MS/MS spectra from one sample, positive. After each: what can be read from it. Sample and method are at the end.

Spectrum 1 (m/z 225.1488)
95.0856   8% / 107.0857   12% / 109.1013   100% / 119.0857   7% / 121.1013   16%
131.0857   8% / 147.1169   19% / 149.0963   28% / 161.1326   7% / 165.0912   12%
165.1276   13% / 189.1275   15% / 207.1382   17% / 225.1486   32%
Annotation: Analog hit: 7-methylidene-10-oxo-4-propan-2-ylundec-5-enoic acid | C=C(C=CC(CCC(=O)O)C(C)C)CCC(C)=O | [M+H]+ | delta -28.0313 | -C2H4. Formula C13H20O3, [M+H]+. Treat the relationship as a lead only. tR 7.0 min.

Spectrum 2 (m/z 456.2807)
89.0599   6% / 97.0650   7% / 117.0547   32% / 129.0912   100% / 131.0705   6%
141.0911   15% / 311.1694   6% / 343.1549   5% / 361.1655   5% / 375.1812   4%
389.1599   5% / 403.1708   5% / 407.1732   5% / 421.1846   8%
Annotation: Ion C20H42NO10+, likely [M+NH4]+ of C20H38O10; structure open. Likely class: Carboxylic acids and derivatives. (p = 0.97). tR 7.0 min.

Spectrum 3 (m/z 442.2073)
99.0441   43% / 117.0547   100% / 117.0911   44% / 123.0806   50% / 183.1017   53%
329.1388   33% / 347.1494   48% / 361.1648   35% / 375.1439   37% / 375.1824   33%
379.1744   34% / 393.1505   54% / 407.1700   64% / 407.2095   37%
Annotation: Ion C21H32NO9+, likely [M+NH4]+ of C21H28O9; structure open. (p = 0.98). tR 7.0 min.

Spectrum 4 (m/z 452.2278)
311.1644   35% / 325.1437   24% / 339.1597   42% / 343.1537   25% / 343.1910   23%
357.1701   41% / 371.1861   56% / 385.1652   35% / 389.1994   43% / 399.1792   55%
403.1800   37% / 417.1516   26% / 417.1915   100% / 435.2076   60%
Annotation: Ion C23H34NO8+, likely [M+NH4]+ of C23H30O8; structure open. (p = 0.96). tR 7.1 min.

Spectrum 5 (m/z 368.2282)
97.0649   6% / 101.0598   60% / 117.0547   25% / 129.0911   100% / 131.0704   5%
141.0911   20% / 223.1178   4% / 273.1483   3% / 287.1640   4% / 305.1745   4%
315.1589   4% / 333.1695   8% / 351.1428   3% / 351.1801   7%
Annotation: Ion C16H34NO8+, likely [M+NH4]+ of C16H30O8; structure open. (p = 0.93). tR 7.1 min.

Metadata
Source given for the study: Ocean Environmental Samples
Instrument: Q Exactive
Run details: method: Q Exactive
Study: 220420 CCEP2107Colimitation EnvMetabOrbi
